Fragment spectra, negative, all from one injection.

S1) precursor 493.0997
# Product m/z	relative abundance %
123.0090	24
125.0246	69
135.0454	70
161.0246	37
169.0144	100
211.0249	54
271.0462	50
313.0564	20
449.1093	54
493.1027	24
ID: Ion C22H21O13-, likely [M-H]- of C22H22O13; structure open. Collision energy 27.5.
Fragment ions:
- m/z 125.0246 C6H5O3-
- m/z 135.0454 C8H7O2-
- m/z 161.0246 C9H5O3-
- m/z 169.0144 C7H5O5-
- m/z 211.0249 C9H7O6-
- m/z 271.0462 C11H11O8-
- m/z 313.0564 C13H13O9-
- m/z 449.1093 C21H21O11-
- m/z 493.1027 precursor

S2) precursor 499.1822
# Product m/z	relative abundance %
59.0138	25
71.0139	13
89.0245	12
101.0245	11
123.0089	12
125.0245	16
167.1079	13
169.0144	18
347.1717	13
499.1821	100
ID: Ion C23H31O12-, likely [M-H]- of C23H32O12; structure open. Collision energy 27.5.
Fragment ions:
- m/z 59.0138 C2H3O2-
- m/z 71.0139 C3H3O2-
- m/z 89.0245 C3H5O3-
- m/z 101.0245 C4H5O3-
- m/z 125.0245 C6H5O3-
- m/z 167.1079 C10H15O2-
- m/z 169.0144 C7H5O5-
- m/z 347.1717 C16H27O8-
- m/z 499.1821 precursor

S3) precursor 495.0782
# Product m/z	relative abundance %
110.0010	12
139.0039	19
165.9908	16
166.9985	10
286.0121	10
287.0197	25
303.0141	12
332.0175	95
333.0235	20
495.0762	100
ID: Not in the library, but it fragments like Quercetagitrin (O=c1c(O)c(-c2ccc(O)c(O)c2)oc2cc(OC3OC(CO)C(O)C(O)C3O)c(O)c(O)c12) offset by +15.9949 = +O. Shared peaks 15, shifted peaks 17. So [M-H]- of C21H20O14. The scaffold is a hypothesis. Collision energy 27.5.
Fragment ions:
- m/z 332.0175 C15H8O9-•
- m/z 495.0762 precursor

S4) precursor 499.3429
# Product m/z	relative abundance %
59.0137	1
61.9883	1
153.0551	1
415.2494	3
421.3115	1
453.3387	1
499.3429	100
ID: Composition C31H47O5-; not identified further. Collision energy 27.5.
Fragment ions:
- m/z 59.0137 C2H3O2-
- m/z 153.0551 C8H9O3-
- m/z 415.2494 C25H35O5-
- m/z 421.3115 C29H41O2-
- m/z 453.3387 C30H45O3-
- m/z 499.3429 precursor

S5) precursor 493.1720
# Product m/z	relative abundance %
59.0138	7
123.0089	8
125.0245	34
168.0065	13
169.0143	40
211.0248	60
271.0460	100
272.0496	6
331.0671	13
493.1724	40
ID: Ion C24H29O11-, likely [M-H]- of C24H30O11; structure open. Collision energy 27.5.
Fragment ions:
- m/z 59.0138 C2H3O2-
- m/z 125.0245 C6H5O3-
- m/z 168.0065 C7H4O5-•
- m/z 169.0143 C7H5O5-
- m/z 211.0248 C9H7O6-
- m/z 271.0460 C11H11O8-
- m/z 331.0671 C13H15O10-
- m/z 493.1724 precursor

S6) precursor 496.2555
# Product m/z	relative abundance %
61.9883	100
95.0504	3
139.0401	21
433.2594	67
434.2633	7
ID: Level 4: C25H38NO9-. Collision energy 27.5.
Fragment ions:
- m/z 139.0401 C7H7O3-

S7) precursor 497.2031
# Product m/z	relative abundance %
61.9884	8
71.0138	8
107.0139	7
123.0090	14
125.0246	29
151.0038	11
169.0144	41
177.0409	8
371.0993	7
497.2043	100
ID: Composition C24H33O11-; not identified further. Collision energy 27.5.
Fragment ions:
- m/z 71.0138 C3H3O2-
- m/z 125.0246 C6H5O3-
- m/z 169.0144 C7H5O5-
- m/z 177.0409 C6H9O6-
- m/z 371.0993 C16H19O10-
- m/z 497.2043 precursor

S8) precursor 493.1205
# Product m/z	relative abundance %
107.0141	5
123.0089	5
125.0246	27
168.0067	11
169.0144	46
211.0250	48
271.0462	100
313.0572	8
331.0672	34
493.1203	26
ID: Composition C19H25O15-; not identified further. Collision energy 27.5.
Fragment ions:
- m/z 125.0246 C6H5O3-
- m/z 168.0067 C7H4O5-•
- m/z 169.0144 C7H5O5-
- m/z 211.0250 C9H7O6-
- m/z 271.0462 C11H11O8-
- m/z 313.0572 C13H13O9-
- m/z 331.0672 C13H15O10-
- m/z 493.1203 precursor

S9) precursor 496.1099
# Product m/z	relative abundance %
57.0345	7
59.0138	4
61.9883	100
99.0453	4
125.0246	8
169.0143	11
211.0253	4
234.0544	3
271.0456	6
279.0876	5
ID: Precursor ion composition C21H22NO13-; no structure assigned. Collision energy 27.5.
Fragment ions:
- m/z 57.0345 C3H5O-
- m/z 125.0246 C6H5O3-
- m/z 169.0143 C7H5O5-
- m/z 271.0456 C11H11O8-
- m/z 279.0876 C14H15O6-

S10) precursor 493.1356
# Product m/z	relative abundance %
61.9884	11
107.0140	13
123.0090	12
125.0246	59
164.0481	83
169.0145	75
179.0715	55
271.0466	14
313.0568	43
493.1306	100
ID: No annotation. Collision energy 27.5.

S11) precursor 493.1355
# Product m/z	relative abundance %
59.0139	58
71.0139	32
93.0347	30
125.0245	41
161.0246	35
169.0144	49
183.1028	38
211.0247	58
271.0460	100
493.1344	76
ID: Composition C23H25O12-; not identified further. Collision energy 27.5.
Fragment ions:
- m/z 59.0139 C2H3O2-
- m/z 71.0139 C3H3O2-
- m/z 93.0347 C6H5O-
- m/z 125.0245 C6H5O3-
- m/z 161.0246 C9H5O3-
- m/z 169.0144 C7H5O5-
- m/z 183.1028 C10H15O3-
- m/z 211.0247 C9H7O6-
- m/z 271.0460 C11H11O8-
- m/z 493.1344 precursor

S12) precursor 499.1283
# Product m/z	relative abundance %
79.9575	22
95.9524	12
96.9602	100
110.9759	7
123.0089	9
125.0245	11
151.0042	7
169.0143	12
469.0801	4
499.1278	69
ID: Formula only (level 4): C22H28O11S, [M-H]-. Collision energy 27.5.
Fragment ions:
- m/z 96.9602 HO4S-
- m/z 110.9759 CH3O4S-
- m/z 125.0245 C6H5O3-
- m/z 169.0143 C7H5O5-
- m/z 499.1278 precursor

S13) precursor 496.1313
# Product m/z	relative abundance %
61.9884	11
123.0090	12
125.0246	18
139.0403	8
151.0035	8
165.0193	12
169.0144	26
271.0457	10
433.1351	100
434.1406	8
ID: Formula only (level 4): ion C18H26NO15-; adduct uncertain. Collision energy 27.5.
Fragment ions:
- m/z 125.0246 C6H5O3-
- m/z 139.0403 C7H7O3-
- m/z 165.0193 C8H5O4-
- m/z 169.0144 C7H5O5-
- m/z 271.0457 C11H11O8-

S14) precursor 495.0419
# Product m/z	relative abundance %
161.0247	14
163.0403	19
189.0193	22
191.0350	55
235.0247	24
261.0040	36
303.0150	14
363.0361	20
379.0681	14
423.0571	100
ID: Ion C20H15O15-, likely [M-H]- of C20H16O15; structure open. Collision energy 27.5.
Fragment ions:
- m/z 161.0247 C9H5O3-
- m/z 163.0403 C9H7O3-
- m/z 191.0350 C10H7O4-
- m/z 235.0247 C11H7O6-
- m/z 363.0361 C16H11O10-
- m/z 379.0681 C17H15O10-
- m/z 423.0571 C18H15O12-

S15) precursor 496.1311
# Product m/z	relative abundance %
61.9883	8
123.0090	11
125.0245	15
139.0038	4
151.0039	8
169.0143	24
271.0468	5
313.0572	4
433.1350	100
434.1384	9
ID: Level 4: C18H26NO15-. Collision energy 27.5.
Fragment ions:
- m/z 125.0245 C6H5O3-
- m/z 169.0143 C7H5O5-
- m/z 271.0468 C11H11O8-
- m/z 313.0572 C13H13O9-

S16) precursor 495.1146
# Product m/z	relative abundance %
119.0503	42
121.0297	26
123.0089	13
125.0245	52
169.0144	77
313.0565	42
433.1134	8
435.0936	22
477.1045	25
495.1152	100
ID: Composition C22H23O13-; not identified further. Collision energy 27.5.
Fragment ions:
- m/z 119.0503 C8H7O-
- m/z 121.0297 C7H5O2-
- m/z 125.0245 C6H5O3-
- m/z 169.0144 C7H5O5-
- m/z 313.0565 C13H13O9-
- m/z 435.0936 C20H19O11-
- m/z 477.1045 C22H21O12-
- m/z 495.1152 precursor

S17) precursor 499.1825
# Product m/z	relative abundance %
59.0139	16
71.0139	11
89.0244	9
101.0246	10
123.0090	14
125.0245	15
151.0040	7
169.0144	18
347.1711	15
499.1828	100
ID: Ion C23H31O12-, likely [M-H]- of C23H32O12; structure open. Collision energy 27.5.
Fragment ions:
- m/z 59.0139 C2H3O2-
- m/z 71.0139 C3H3O2-
- m/z 89.0244 C3H5O3-
- m/z 101.0246 C4H5O3-
- m/z 125.0245 C6H5O3-
- m/z 169.0144 C7H5O5-
- m/z 347.1711 C16H27O8-
- m/z 499.1828 precursor

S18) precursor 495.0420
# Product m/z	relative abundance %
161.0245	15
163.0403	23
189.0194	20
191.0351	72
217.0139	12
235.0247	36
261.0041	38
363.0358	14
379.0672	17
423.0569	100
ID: Ion C20H15O15-, likely [M-H]- of C20H16O15; structure open. Collision energy 27.5.
Fragment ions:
- m/z 161.0245 C9H5O3-
- m/z 163.0403 C9H7O3-
- m/z 191.0351 C10H7O4-
- m/z 235.0247 C11H7O6-
- m/z 363.0358 C16H11O10-
- m/z 379.0672 C17H15O10-
- m/z 423.0569 C18H15O12-

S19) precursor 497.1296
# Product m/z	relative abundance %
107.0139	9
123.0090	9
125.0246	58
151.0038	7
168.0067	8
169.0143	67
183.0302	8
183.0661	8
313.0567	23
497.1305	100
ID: Ion C22H25O13-, likely [M-H]- of C22H26O13; structure open. Collision energy 27.5.
Fragment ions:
- m/z 125.0246 C6H5O3-
- m/z 168.0067 C7H4O5-•
- m/z 169.0143 C7H5O5-
- m/z 183.0302 C8H7O5-
- m/z 183.0661 C9H11O4-
- m/z 313.0567 C13H13O9-
- m/z 497.1305 precursor
Candidates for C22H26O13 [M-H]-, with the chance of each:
- COc1cc(OC2OC(COC(=O)c3cc(O)c(O)c(O)c3)C(O)C(O)C2O)cc(OC)c1OC 0.45
- other 0.55

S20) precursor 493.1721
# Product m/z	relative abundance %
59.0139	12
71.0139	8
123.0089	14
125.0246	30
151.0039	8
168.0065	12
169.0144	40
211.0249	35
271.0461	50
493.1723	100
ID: Ion C24H29O11-, likely [M-H]- of C24H30O11; structure open. Collision energy 27.5.
Fragment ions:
- m/z 59.0139 C2H3O2-
- m/z 71.0139 C3H3O2-
- m/z 125.0246 C6H5O3-
- m/z 168.0065 C7H4O5-•
- m/z 169.0144 C7H5O5-
- m/z 211.0249 C9H7O6-
- m/z 271.0461 C11H11O8-
- m/z 493.1723 precursor

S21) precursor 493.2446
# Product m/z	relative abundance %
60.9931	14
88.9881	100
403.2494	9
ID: Tentative composition C26H37O9-. Collision energy 27.5.
Fragment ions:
- m/z 60.9931 CHO3-
- m/z 88.9881 C2HO4-
- m/z 403.2494 C24H35O5-

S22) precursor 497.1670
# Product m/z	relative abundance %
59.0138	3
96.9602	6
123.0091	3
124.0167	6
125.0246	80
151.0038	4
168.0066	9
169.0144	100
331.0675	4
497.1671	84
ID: Ion C23H29O12-, likely [M-H]- of C23H30O12; structure open. Collision energy 27.5.
Fragment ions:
- m/z 125.0246 C6H5O3-
- m/z 169.0144 C7H5O5-
- m/z 497.1671 precursor
Candidates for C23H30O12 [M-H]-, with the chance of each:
- cypellocarpin A, CC(C)(O)C1CC=C(C(=O)OCC2OC(Oc3cc(C(=O)O)cc(O)c3O)C(O)C(O)C2O)CC1 0.06
- Eucalmaidin B, CC(C)(O)C1CC=C(C(=O)OCC2OC(Oc3c(O)cc(C(=O)O)cc3O)C(O)C(O)C2O)CC1 0.06
- Eucaglobulin, CC(C)(O)C1CC=C(C(=O)OCC2OC(OC(=O)c3cc(O)c(O)c(O)c3)C(O)C(O)C2O)CC1 0.05
- other 0.83

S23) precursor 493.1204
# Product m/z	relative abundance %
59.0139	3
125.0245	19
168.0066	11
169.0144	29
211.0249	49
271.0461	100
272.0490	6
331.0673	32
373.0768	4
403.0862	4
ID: Ion C19H25O15-, likely [M-H]- of C19H26O15; structure open. Collision energy 27.5.
Fragment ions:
- m/z 125.0245 C6H5O3-
- m/z 168.0066 C7H4O5-•
- m/z 169.0144 C7H5O5-
- m/z 211.0249 C9H7O6-
- m/z 271.0461 C11H11O8-
- m/z 331.0673 C13H15O10-
Candidates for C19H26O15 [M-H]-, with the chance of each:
- 6-O-Galloylsucrose, O=C(OCC1OC(OC2(CO)OC(CO)C(O)C2O)C(O)C(O)C1O)c1cc(O)c(O)c(O)c1 0.26
- O=C(OCC1OC(OC2OC(CO)C(O)C(O)C2O)C(O)C(O)C1O)c1cc(O)c(O)c(O)c1 (in silico) 0.03
- other 0.71

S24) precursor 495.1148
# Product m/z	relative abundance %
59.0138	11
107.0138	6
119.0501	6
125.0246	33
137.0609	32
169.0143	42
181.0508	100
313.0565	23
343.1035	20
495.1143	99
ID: Composition C22H23O13-; not identified further. Collision energy 27.5.
Fragment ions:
- m/z 59.0138 C2H3O2-
- m/z 119.0501 C8H7O-
- m/z 125.0246 C6H5O3-
- m/z 137.0609 C8H9O2-
- m/z 169.0143 C7H5O5-
- m/z 181.0508 C9H9O4-
- m/z 313.0565 C13H13O9-
- m/z 343.1035 C15H19O9-
- m/z 495.1143 precursor

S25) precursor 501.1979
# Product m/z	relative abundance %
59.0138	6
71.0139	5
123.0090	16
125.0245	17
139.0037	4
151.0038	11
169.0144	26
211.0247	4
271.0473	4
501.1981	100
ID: Composition C23H33O12-; not identified further. Collision energy 27.5.
Fragment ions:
- m/z 59.0138 C2H3O2-
- m/z 71.0139 C3H3O2-
- m/z 125.0245 C6H5O3-
- m/z 169.0144 C7H5O5-
- m/z 211.0247 C9H7O6-
- m/z 271.0473 C11H11O8-
- m/z 501.1981 precursor

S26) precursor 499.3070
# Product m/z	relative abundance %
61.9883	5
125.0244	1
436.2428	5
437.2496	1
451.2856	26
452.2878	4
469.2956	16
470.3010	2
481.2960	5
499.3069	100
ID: Composition C30H43O6-; not identified further. Collision energy 27.5.
Fragment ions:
- m/z 125.0244 C6H5O3-
- m/z 451.2856 C29H39O4-
- m/z 469.2956 C29H41O5-
- m/z 481.2960 C30H41O5-
- m/z 499.3069 precursor

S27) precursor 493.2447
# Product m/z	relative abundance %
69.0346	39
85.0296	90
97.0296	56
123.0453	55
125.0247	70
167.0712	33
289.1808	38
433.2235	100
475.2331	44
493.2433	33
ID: Composition C26H37O9-; not identified further. Collision energy 27.5.
Fragment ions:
- m/z 69.0346 C4H5O-
- m/z 85.0296 C4H5O2-
- m/z 97.0296 C5H5O2-
- m/z 123.0453 C7H7O2-
- m/z 125.0247 C6H5O3-
- m/z 167.0712 C9H11O3-
- m/z 289.1808 C18H25O3-
- m/z 433.2235 C24H33O7-
- m/z 493.2433 precursor

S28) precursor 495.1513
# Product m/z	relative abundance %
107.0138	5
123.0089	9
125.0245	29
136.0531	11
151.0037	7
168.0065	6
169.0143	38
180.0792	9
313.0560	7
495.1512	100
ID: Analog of Eucalmaidin B (CC(C)(O)C1CC=C(C(=O)OCC2OC(Oc3c(O)cc(C(=O)O)cc3O)C(O)C(O)C2O)CC1); mass difference -2.0157, -H2. 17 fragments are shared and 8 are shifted. That gives C23H28O12 ([M-H]-). The scaffold is a hypothesis. Collision energy 27.5.
Fragment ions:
- m/z 125.0245 C6H5O3-
- m/z 168.0065 C7H4O5-•
- m/z 169.0143 C7H5O5-
- m/z 495.1512 precursor

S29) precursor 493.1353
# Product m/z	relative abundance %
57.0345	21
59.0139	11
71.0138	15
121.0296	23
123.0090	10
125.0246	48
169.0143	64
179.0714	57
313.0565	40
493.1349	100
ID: Composition C23H25O12-; not identified further. Collision energy 27.5.
Fragment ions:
- m/z 57.0345 C3H5O-
- m/z 59.0139 C2H3O2-
- m/z 71.0138 C3H3O2-
- m/z 121.0296 C7H5O2-
- m/z 125.0246 C6H5O3-
- m/z 169.0143 C7H5O5-
- m/z 179.0714 C10H11O3-
- m/z 313.0565 C13H13O9-
- m/z 493.1349 precursor

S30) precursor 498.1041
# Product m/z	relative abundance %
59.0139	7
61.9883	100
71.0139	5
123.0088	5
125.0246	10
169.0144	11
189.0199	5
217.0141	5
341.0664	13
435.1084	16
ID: The ion is best explained as C24H20NO11-. Collision energy 27.5.
Fragment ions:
- m/z 59.0139 C2H3O2-
- m/z 71.0139 C3H3O2-
- m/z 125.0246 C6H5O3-
- m/z 169.0144 C7H5O5-
- m/z 341.0664 C18H13O7-

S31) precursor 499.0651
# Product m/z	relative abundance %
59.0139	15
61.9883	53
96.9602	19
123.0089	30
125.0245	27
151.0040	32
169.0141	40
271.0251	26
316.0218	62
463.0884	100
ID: Composition C21H20ClO12-; not identified further. Collision energy 27.5.
Fragment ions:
- m/z 59.0139 C2H3O2-
- m/z 125.0245 C6H5O3-
- m/z 169.0141 C7H5O5-
- m/z 463.0884 C21H19O12-

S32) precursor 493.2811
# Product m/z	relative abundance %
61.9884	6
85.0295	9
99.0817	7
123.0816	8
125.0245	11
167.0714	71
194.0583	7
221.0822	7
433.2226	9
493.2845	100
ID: Formula C27H42O8 ([M-H]-), rings plus double bonds: 7. No structure assigned. Collision energy 27.5.
Fragment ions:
- m/z 85.0295 C4H5O2-
- m/z 99.0817 C6H11O-
- m/z 123.0816 C8H11O-
- m/z 125.0245 C6H5O3-
- m/z 167.0714 C9H11O3-
- m/z 221.0822 C12H13O4-
- m/z 493.2845 precursor

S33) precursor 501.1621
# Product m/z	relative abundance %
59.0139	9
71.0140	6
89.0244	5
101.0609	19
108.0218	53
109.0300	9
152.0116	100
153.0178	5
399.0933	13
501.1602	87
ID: Ion C22H29O13-, likely [M-H]- of C22H30O13; structure open. Collision energy 27.5.
Fragment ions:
- m/z 59.0139 C2H3O2-
- m/z 71.0140 C3H3O2-
- m/z 89.0244 C3H5O3-
- m/z 101.0609 C5H9O2-
- m/z 108.0218 C6H4O2-•
- m/z 109.0300 C6H5O2-
- m/z 152.0116 C7H4O4-•
- m/z 399.0933 C17H19O11-
- m/z 501.1602 precursor
Candidates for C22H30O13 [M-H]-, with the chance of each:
- CCC(C)C(=O)OCC1(O)COC(OC2C(Oc3ccc(O)c(C(=O)O)c3)OCC(O)C2O)C1O (in silico) 0.13
- other 0.87

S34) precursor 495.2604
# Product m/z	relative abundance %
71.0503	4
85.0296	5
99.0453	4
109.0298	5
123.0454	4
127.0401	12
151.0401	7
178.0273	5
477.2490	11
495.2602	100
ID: Composition C26H39O9-; not identified further. Collision energy 27.5.
Fragment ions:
- m/z 71.0503 C4H7O-
- m/z 85.0296 C4H5O2-
- m/z 99.0453 C5H7O2-
- m/z 109.0298 C6H5O2-
- m/z 123.0454 C7H7O2-
- m/z 127.0401 C6H7O3-
- m/z 151.0401 C8H7O3-
- m/z 178.0273 C9H6O4-•
- m/z 477.2490 C26H37O8-
- m/z 495.2602 precursor

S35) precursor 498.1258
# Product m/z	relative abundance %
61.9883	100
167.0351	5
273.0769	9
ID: Formula only (level 4): ion C21H24NO13-; adduct uncertain. Collision energy 27.5.
Fragment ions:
- m/z 167.0351 C8H7O4-
- m/z 273.0769 C15H13O5-

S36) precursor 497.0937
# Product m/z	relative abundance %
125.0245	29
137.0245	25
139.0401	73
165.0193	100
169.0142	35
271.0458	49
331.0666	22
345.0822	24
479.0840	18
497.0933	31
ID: Ion C21H21O14-, likely [M-H]- of C21H22O14; structure open. Collision energy 27.5.
Fragment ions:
- m/z 125.0245 C6H5O3-
- m/z 137.0245 C7H5O3-
- m/z 139.0401 C7H7O3-
- m/z 165.0193 C8H5O4-
- m/z 169.0142 C7H5O5-
- m/z 271.0458 C11H11O8-
- m/z 479.0840 C21H19O13-
- m/z 497.0933 precursor

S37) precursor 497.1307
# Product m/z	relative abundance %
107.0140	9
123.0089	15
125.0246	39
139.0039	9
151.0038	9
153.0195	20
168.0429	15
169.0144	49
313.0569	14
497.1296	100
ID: Ion C22H25O13-, likely [M-H]- of C22H26O13; structure open. Collision energy 27.5.
Fragment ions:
- m/z 125.0246 C6H5O3-
- m/z 153.0195 C7H5O4-
- m/z 168.0429 C8H8O4-•
- m/z 169.0144 C7H5O5-
- m/z 313.0569 C13H13O9-
- m/z 497.1296 precursor
Candidates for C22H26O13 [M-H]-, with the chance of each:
- COc1cc(OC2OC(COC(=O)c3cc(O)c(O)c(O)c3)C(O)C(O)C2O)cc(OC)c1OC 0.45
- other 0.55

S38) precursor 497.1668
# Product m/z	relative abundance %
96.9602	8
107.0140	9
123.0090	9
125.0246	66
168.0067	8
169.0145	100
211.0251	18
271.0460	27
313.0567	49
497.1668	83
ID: Ion C23H29O12-, likely [M-H]- of C23H30O12; structure open. Collision energy 27.5.
Fragment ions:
- m/z 125.0246 C6H5O3-
- m/z 169.0145 C7H5O5-
- m/z 211.0251 C9H7O6-
- m/z 271.0460 C11H11O8-
- m/z 313.0567 C13H13O9-
- m/z 497.1668 precursor

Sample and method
Source given for the study: Syzygium hancei
Mass spectrometer: Q Exactive
Study: Reference metabolome of Syzygium hancei, several tissues, redundant spectra removed
